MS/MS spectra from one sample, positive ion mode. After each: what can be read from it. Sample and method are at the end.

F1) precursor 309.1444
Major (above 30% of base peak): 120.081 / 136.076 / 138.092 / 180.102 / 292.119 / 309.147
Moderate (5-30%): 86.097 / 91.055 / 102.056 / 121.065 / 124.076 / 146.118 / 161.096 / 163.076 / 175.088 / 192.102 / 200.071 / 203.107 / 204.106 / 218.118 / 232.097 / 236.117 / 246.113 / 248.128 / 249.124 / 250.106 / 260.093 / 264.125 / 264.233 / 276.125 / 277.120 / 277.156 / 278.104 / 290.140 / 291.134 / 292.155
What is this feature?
Ion C15H21N2O5+, likely [M+H]+ of C15H20N2O5; structure open. It comes off at 268 s.
Ranked candidates for C15H20N2O5 [M+H]+: COC(=O)C(Cc1ccccc1)NC(=O)C(N)CCC(=O)O 6%; COC(=O)CC(N)C(=O)NC(Cc1ccccc1)C(=O)OC 5%; COC(=O)C(Cc1ccccc1)NC(=O)CCC(N)C(=O)O (in silico) 3%; other 86%
Assigned peaks: 309.147 precursor; 292.119 C15H18NO5+ loss of NH3; 291.134 C15H19N2O4+ loss of H2O; 278.104 C14H16NO5+ loss of CH5N; 277.120 C14H17N2O4+ loss of CH4O; 264.125 C14H18NO4+ loss of CH3NO; 260.093 C14H14NO4+ loss of CH7NO; 249.124 C13H17N2O3+ loss of C2H4O2; 246.113 C14H16NO3+ loss of CH5NO2; 236.117 C12H16N2O3+•; 232.097 C13H14NO3+ loss of C2H7NO2; 218.118 C13H16NO2+ loss of C2H5NO3; 203.107 C13H15O2+ loss of C2H6N2O3; 200.071 C12H10NO2+ loss of C3H11NO3; 192.102 C11H14NO2+ loss of C4H7NO3; 180.102 C10H14NO2+ loss of C5H7NO3; 175.088 C10H11N2O+ loss of C5H10O4; 163.076 C10H11O2+ loss of C5H10N2O3; 161.096 C11H13O+ loss of C4H8N2O4; 146.118 C7H16NO2+ loss of C8H5NO3; 138.092 C8H12NO+ loss of C7H9NO4; 136.076 C8H10NO+ loss of C7H11NO4; 124.076 C7H10NO+ loss of C8H11NO4; 121.065 C8H9O+ loss of C7H12N2O4; 120.081 C8H10N+ loss of C7H11NO5; 102.056 C4H8NO2+; 91.055 C7H7+; 86.097 C5H12N+

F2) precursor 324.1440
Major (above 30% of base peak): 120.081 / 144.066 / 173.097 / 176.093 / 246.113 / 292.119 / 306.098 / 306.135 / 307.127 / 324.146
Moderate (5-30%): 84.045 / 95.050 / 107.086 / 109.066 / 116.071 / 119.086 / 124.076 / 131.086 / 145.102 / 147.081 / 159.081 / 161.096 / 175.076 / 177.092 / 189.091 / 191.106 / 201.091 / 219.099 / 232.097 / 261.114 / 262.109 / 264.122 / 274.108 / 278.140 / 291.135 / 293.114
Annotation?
Ion C16H22NO6+, likely [M+H]+ of C16H21NO6; structure open. It comes off at 264 s.
Assigned peaks: 324.146 precursor; 306.135 C16H20NO5+ loss of H2O; 292.119 C15H18NO5+ loss of CH4O; 278.140 C15H20NO4+ loss of CH2O2; 274.108 C15H16NO4+ loss of CH6O2; 262.109 C14H16NO4+ loss of C2H6O2; 261.114 C15H17O4+ loss of CH5NO2; 246.113 C14H16NO3+ loss of C2H6O3; 232.097 C13H14NO3+ loss of C3H8O3; 201.091 C13H13O2+ loss of C3H9NO4; 177.092 C11H13O2+ loss of C5H9NO4; 176.093 C7H14NO4+ loss of C9H8O2; 175.076 C11H11O2+ loss of C5H11NO4; 173.097 C12H13O+ loss of C4H9NO5; 161.096 C11H13O+ loss of C5H9NO5; 159.081 C11H11O+ loss of C5H11NO5; 147.081 C10H11O+ loss of C6H11NO5; 144.066 C6H10NO3+ loss of C10H12O3; 131.086 C10H11+ loss of C6H11NO6; 124.076 C7H10NO+; 120.081 C8H10N+; 119.086 C9H11+; 116.071 C5H10NO2+; 109.066 C7H9O+; 107.086 C8H11+; 95.050 C6H7O+; 84.045 C4H6NO+

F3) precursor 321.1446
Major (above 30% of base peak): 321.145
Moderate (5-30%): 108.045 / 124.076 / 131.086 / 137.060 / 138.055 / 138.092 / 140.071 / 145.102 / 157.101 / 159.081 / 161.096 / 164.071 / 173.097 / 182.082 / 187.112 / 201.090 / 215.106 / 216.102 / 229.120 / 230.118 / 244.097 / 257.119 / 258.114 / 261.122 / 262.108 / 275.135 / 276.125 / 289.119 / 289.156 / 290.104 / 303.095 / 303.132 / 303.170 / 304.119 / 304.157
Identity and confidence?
Composition C16H21N2O5+; not identified further. Another ion of the same compound would help confirm this. It comes off at 264 s.
Assigned peaks: 321.145 precursor; 304.119 C16H18NO5+ loss of NH3; 290.104 C15H16NO5+ loss of CH5N; 289.119 C15H17N2O4+ loss of CH4O; 276.125 C15H18NO4+ loss of CH3NO; 262.108 C14H16NO4+ loss of C2H5NO; 258.114 C15H16NO3+ loss of CH5NO2; 230.118 C14H16NO2+ loss of C2H5NO3; 229.120 C10H17N2O4+ loss of C6H4O; 187.112 C13H15O+ loss of C3H6N2O4; 182.082 C9H12NO3+ loss of C7H9NO2; 173.097 C12H13O+ loss of C4H8N2O4; 164.071 C9H10NO2+ loss of C7H11NO3; 161.096 C11H13O+ loss of C5H8N2O4; 159.081 C11H11O+ loss of C5H10N2O4; 157.101 C12H13+ loss of C4H8N2O5; 140.071 C7H10NO2+ loss of C9H11NO3; 138.092 C8H12NO+ loss of C8H9NO4; 138.055 C7H8NO2+ loss of C9H13NO3; 137.060 C8H9O2+ loss of C8H12N2O3; 131.086 C10H11+ loss of C6H10N2O5; 124.076 C7H10NO+ loss of C9H11NO4; 108.045 C6H6NO+

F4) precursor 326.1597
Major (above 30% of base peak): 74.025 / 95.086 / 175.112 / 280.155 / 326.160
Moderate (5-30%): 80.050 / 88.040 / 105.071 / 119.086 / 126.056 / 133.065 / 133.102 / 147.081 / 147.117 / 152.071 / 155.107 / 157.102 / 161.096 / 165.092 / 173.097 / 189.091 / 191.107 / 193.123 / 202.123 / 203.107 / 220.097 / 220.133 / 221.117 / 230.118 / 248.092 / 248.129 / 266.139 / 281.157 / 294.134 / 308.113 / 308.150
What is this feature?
Ion C16H24NO6+, likely [M+H]+ of C16H23NO6; structure open. Likely class: Carboxylic acids and derivatives. It comes off at 267 s.
Ranked candidates for C16H23NO6 [M+H]+: COC(=O)C(C)C=CC=C(C)C1CNC(C(=O)O)C1CC(=O)O (in silico) 8%; CC(=CC=CC(C)(C)C(=O)O)C1CNC(C(=O)O)C1CC(=O)O 4%; COC(=O)C1NCC(C(C)=CC=CC(C)C(=O)O)C1CC(=O)O (in silico) 3%; COC(=O)CC1C(C(C)=CC=CC(C)C(=O)O)CNC1C(=O)O (in silico) 3%; other 82%
Assigned peaks: 326.160 precursor; 308.150 C16H22NO5+ loss of H2O; 294.134 C15H20NO5+ loss of CH4O; 280.155 C15H22NO4+ loss of CH2O2; 266.139 C14H20NO4+ loss of C2H4O2; 248.129 C14H18NO3+ loss of C2H6O3; 248.092 C13H14NO4+ loss of C3H10O2; 230.118 C14H16NO2+ loss of C2H8O4; 220.133 C13H18NO2+ loss of C3H6O4; 220.097 C12H14NO3+ loss of C4H10O3; 203.107 C13H15O2+ loss of C3H9NO4; 202.123 C13H16NO+ loss of C3H8O5; 193.123 C12H17O2+ loss of C4H7NO4; 191.107 C12H15O2+ loss of C4H9NO4; 189.091 C12H13O2+ loss of C4H11NO4; 175.112 C12H15O+ loss of C4H9NO5; 173.097 C12H13O+ loss of C4H11NO5; 165.092 C10H13O2+ loss of C6H11NO4; 161.096 C11H13O+ loss of C5H11NO5; 157.102 C12H13+ loss of C4H11NO6; 155.107 C9H15O2+ loss of C7H9NO4; 152.071 C8H10NO2+ loss of C8H14O4; 147.117 C11H15+ loss of C5H9NO6; 147.081 C10H11O+ loss of C6H13NO5; 133.065 C9H9O+ loss of C7H15NO5; 126.056 C6H8NO2+; 119.086 C9H11+; 105.071 C8H9+; 95.086 C7H11+; 88.040 C3H6NO2+; 80.050 C5H6N+; 74.025 C2H4NO2+

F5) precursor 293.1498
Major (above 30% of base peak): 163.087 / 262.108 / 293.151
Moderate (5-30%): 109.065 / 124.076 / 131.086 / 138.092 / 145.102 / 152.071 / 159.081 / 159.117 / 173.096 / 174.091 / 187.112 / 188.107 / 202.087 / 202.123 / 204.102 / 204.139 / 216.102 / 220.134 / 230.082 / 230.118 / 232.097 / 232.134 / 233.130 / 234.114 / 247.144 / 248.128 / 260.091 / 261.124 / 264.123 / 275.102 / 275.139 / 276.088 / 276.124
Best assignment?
Composition C15H21N2O4+; not identified further. It comes off at 265 s.
Assigned peaks: 293.151 precursor; 276.124 C15H18NO4+ loss of NH3; 264.123 C14H18NO4+ loss of CH3N; 262.108 C14H16NO4+ loss of CH5N; 261.124 C14H17N2O3+ loss of CH4O; 248.128 C14H18NO3+ loss of CH3NO; 234.114 C13H16NO3+ loss of C2H5NO; 233.130 C13H17N2O2+ loss of C2H4O2; 232.134 C14H18NO2+ loss of CH3NO2; 230.118 C14H16NO2+ loss of CH5NO2; 230.082 C13H12NO3+ loss of C2H9NO; 220.134 C13H18NO2+ loss of C2H3NO2; 216.102 C13H14NO2+ loss of C2H7NO2; 204.139 C13H18NO+ loss of C2H3NO3; 204.102 C12H14NO2+ loss of C3H7NO2; 202.123 C13H16NO+ loss of C2H5NO3; 202.087 C12H12NO2+ loss of C3H9NO2; 188.107 C12H14NO+ loss of C3H7NO3; 187.112 C13H15O+ loss of C2H6N2O3; 173.096 C12H13O+ loss of C3H8N2O3; 163.087 C9H11N2O+ loss of C6H10O3; 159.117 C12H15+ loss of C3H6N2O4; 159.081 C11H11O+ loss of C4H10N2O3; 152.071 C8H10NO2+ loss of C7H11NO2; 138.092 C8H12NO+ loss of C7H9NO3; 131.086 C10H11+ loss of C5H10N2O4; 124.076 C7H10NO+ loss of C8H11NO3; 109.065 C7H9O+ loss of C8H12N2O3

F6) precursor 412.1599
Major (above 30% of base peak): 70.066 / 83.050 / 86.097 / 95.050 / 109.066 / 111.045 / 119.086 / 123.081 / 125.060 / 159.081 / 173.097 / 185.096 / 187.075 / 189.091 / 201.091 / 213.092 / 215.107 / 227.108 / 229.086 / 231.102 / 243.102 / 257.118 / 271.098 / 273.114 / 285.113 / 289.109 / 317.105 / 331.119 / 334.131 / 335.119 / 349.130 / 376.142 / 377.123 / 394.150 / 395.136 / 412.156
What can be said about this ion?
Composition C19H26NO9+; not identified further. It comes off at 258 s.
Assigned peaks: 395.136 C19H23O9+ loss of NH3; 394.150 C19H24NO8+ loss of H2O; 376.142 C19H22NO7+ loss of 2 H2O; 349.130 C18H21O7+ loss of CH5NO2; 334.131 C17H20NO6+ loss of C2H6O3; 331.119 C18H19O6+ loss of CH7NO3; 289.109 C16H17O5+ loss of C3H9NO4; 285.113 C17H17O4+ loss of C2H9NO5; 273.114 C16H17O4+ loss of C3H9NO5; 271.098 C16H15O4+ loss of C3H11NO5; 257.118 C16H17O3+ loss of C3H9NO6; 243.102 C15H15O3+ loss of C4H11NO6; 231.102 C14H15O3+ loss of C5H11NO6; 229.086 C14H13O3+ loss of C5H13NO6; 227.108 C15H15O2+ loss of C4H11NO7; 215.107 C14H15O2+ loss of C5H11NO7; 213.092 C14H13O2+ loss of C5H13NO7; 201.091 C13H13O2+; 189.091 C12H13O2+; 187.075 C12H11O2+; 185.096 C13H13O+; 173.097 C12H13O+; 159.081 C11H11O+; 125.060 C7H9O2+; 119.086 C9H11+; 111.045 C6H7O2+; 109.066 C7H9O+; 95.050 C6H7O+; 83.050 C5H7O+

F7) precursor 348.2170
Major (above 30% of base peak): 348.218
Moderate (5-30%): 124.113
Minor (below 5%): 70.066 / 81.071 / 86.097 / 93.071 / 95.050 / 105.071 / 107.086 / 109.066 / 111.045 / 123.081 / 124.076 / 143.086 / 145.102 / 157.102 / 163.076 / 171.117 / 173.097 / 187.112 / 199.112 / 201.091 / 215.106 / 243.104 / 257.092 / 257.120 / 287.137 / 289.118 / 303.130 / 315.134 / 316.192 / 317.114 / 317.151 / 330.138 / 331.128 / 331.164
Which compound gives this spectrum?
Composition C20H30NO4+; not identified further. It comes off at 259 s.
Assigned peaks: 348.218 precursor; 316.192 C19H26NO3+ loss of CH4O; 199.112 C14H15O+ loss of C6H15NO3; 187.112 C13H15O+ loss of C7H15NO3; 173.097 C12H13O+ loss of C8H17NO3; 171.117 C13H15+ loss of C7H15NO4; 163.076 C10H11O2+ loss of C10H19NO2; 157.102 C12H13+ loss of C8H17NO4; 143.086 C11H11+; 124.113 C8H14N+; 124.076 C7H10NO+; 111.045 C6H7O2+; 109.066 C7H9O+; 107.086 C8H11+; 105.071 C8H9+; 95.050 C6H7O+; 93.071 C7H9+; 86.097 C5H12N+; 81.071 C6H9+; 70.066 C4H8N+

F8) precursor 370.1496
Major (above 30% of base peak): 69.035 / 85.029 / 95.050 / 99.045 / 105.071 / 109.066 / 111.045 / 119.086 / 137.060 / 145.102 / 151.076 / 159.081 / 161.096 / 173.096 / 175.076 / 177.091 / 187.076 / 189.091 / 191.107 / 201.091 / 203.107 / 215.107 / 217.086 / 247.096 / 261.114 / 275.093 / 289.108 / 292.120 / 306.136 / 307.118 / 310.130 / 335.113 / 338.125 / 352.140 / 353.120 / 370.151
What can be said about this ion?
Composition C17H24NO8+; not identified further. It comes off at 262 s.
Assigned peaks: 370.151 precursor; 352.140 C17H22NO7+ loss of H2O; 338.125 C16H20NO7+ loss of CH4O; 335.113 C17H19O7+ loss of H2O + NH3; 310.130 C15H20NO6+ loss of C2H4O2; 306.136 C16H20NO5+ loss of CH2O2 + H2O; 292.120 C15H18NO5+ loss of C2H6O3; 289.108 C16H17O5+ loss of CH7NO3; 275.093 C15H15O5+ loss of C2H9NO3; 261.114 C15H17O4+ loss of C2H7NO4; 215.107 C14H15O2+ loss of C3H9NO6; 203.107 C13H15O2+ loss of C4H9NO6; 201.091 C13H13O2+ loss of C4H11NO6; 191.107 C12H15O2+ loss of C5H9NO6; 187.076 C12H11O2+ loss of C5H13NO6; 177.091 C11H13O2+ loss of C6H11NO6; 175.076 C11H11O2+ loss of C6H13NO6; 173.096 C12H13O+ loss of C5H11NO7; 161.096 C11H13O+; 159.081 C11H11O+; 151.076 C9H11O2+; 137.060 C8H9O2+; 119.086 C9H11+; 111.045 C6H7O2+; 109.066 C7H9O+; 105.071 C8H9+; 99.045 C5H7O2+; 95.050 C6H7O+; 85.029 C4H5O2+; 69.035 C4H5O+

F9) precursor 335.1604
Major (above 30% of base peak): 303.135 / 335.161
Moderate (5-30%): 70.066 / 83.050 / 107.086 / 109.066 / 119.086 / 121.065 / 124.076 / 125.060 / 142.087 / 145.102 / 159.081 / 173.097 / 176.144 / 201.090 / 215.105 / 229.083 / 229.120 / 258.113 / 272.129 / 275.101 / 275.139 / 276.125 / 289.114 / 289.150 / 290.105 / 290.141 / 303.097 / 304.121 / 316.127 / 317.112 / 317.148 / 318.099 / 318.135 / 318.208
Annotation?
Composition C17H23N2O5+; not identified further. Another ion of the same compound would help confirm this. It comes off at 264 s.
Assigned peaks: 335.161 precursor; 318.135 C17H20NO5+ loss of NH3; 303.135 C16H19N2O4+ loss of CH4O; 290.141 C16H20NO4+ loss of CH3NO; 290.105 C15H16NO5+ loss of C2H7N; 276.125 C15H18NO4+ loss of C2H5NO; 272.129 C16H18NO3+ loss of CH5NO2; 258.113 C15H16NO3+ loss of C2H7NO2; 229.120 C10H17N2O4+ loss of C7H6O; 229.083 C9H13N2O5+ loss of C8H10; 176.144 C12H18N+ loss of C5H5NO5; 173.097 C12H13O+ loss of C5H10N2O4; 159.081 C11H11O+ loss of C6H12N2O4; 142.087 C7H12NO2+ loss of C10H11NO3; 125.060 C7H9O2+; 124.076 C7H10NO+; 121.065 C8H9O+; 119.086 C9H11+; 109.066 C7H9O+; 107.086 C8H11+; 83.050 C5H7O+; 70.066 C4H8N+

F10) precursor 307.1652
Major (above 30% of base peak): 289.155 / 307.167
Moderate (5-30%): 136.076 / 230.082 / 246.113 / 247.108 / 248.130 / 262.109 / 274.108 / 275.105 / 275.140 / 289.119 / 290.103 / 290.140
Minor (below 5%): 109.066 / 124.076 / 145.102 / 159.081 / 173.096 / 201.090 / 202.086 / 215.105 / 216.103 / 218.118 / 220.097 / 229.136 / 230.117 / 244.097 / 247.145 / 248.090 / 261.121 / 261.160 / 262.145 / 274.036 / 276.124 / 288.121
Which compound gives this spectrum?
Composition C16H23N2O4+; not identified further. It comes off at 258 s.
Assigned peaks: 307.167 precursor; 290.140 C16H20NO4+ loss of NH3; 289.155 C16H21N2O3+ loss of H2O; 276.124 C15H18NO4+ loss of CH5N; 275.140 C15H19N2O3+ loss of CH4O; 262.145 C15H20NO3+ loss of CH3NO; 262.109 C14H16NO4+ loss of C2H7N; 261.160 C15H21N2O2+ loss of CH2O2; 248.130 C14H18NO3+ loss of C2H5NO; 247.145 C14H19N2O2+ loss of C2H4O2; 247.108 C13H15N2O3+ loss of C3H8O; 230.082 C13H12NO3+ loss of C3H11NO; 220.097 C12H14NO3+ loss of C4H9NO; 218.118 C13H16NO2+ loss of C3H7NO2; 216.103 C13H14NO2+ loss of C3H9NO2; 215.105 C9H15N2O4+ loss of C7H8; 202.086 C12H12NO2+ loss of C4H11NO2; 173.096 C12H13O+ loss of C4H10N2O3; 159.081 C11H11O+ loss of C5H12N2O3; 136.076 C8H10NO+ loss of C8H13NO3; 124.076 C7H10NO+ loss of C9H13NO3; 109.066 C7H9O+ loss of C9H14N2O3

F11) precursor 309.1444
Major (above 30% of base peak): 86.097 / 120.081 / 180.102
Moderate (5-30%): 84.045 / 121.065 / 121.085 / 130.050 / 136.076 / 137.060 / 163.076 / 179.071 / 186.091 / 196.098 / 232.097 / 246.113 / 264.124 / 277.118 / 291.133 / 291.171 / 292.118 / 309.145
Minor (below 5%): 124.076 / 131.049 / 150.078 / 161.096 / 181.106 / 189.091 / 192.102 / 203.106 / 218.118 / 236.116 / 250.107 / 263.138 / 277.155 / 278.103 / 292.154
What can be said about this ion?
Composition C15H21N2O5+; not identified further. It comes off at 258 s.
Assigned peaks: 309.145 precursor; 292.118 C15H18NO5+ loss of NH3; 277.118 C14H17N2O4+ loss of CH4O; 264.124 C14H18NO4+ loss of CH3NO; 246.113 C14H16NO3+ loss of CH5NO2; 232.097 C13H14NO3+ loss of C2H7NO2; 196.098 C10H14NO3+ loss of C5H7NO2; 186.091 C12H12NO+ loss of C3H9NO4; 180.102 C10H14NO2+ loss of C5H7NO3; 179.071 C10H11O3+ loss of C5H10N2O2; 163.076 C10H11O2+ loss of C5H10N2O3; 137.060 C8H9O2+ loss of C7H12N2O3; 136.076 C8H10NO+ loss of C7H11NO4; 130.050 C5H8NO3+ loss of C10H13NO2; 124.076 C7H10NO+ loss of C8H11NO4; 121.065 C8H9O+ loss of C7H12N2O4; 120.081 C8H10N+ loss of C7H11NO5; 86.097 C5H12N+; 84.045 C4H6NO+

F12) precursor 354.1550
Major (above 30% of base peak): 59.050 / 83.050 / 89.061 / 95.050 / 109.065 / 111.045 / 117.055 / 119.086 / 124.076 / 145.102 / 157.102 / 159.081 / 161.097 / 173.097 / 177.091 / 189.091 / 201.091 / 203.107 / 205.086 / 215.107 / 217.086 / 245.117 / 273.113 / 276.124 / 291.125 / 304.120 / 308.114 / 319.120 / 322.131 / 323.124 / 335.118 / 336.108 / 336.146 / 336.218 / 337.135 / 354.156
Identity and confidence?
Composition C17H24NO7+; not identified further. It comes off at 267 s.
Assigned peaks: 354.156 precursor; 336.146 C17H22NO6+ loss of H2O; 322.131 C16H20NO6+ loss of CH4O; 319.120 C17H19O6+ loss of H2O + NH3; 308.114 C15H18NO6+ loss of C2H6O; 304.120 C16H18NO5+ loss of CH6O2; 291.125 C16H19O5+ loss of CH5NO2; 276.124 C15H18NO4+ loss of C2H6O3; 273.113 C16H17O4+ loss of CH7NO3; 215.107 C14H15O2+ loss of C3H9NO5; 203.107 C13H15O2+ loss of C4H9NO5; 201.091 C13H13O2+ loss of C4H11NO5; 189.091 C12H13O2+ loss of C5H11NO5; 177.091 C11H13O2+ loss of C6H11NO5; 173.097 C12H13O+ loss of C5H11NO6; 161.097 C11H13O+ loss of C6H11NO6; 159.081 C11H11O+ loss of C6H13NO6; 157.102 C12H13+ loss of C5H11NO7; 124.076 C7H10NO+; 119.086 C9H11+; 117.055 C5H9O3+; 111.045 C6H7O2+; 109.065 C7H9O+; 95.050 C6H7O+; 89.061 C4H9O2+; 83.050 C5H7O+; 59.050 C3H7O+

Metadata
Source given for the study: environmental samples
Extract: PPL solid-phase extraction
Method: laboratory 12
Material: marine dissolved organic matter, PPL extract
Data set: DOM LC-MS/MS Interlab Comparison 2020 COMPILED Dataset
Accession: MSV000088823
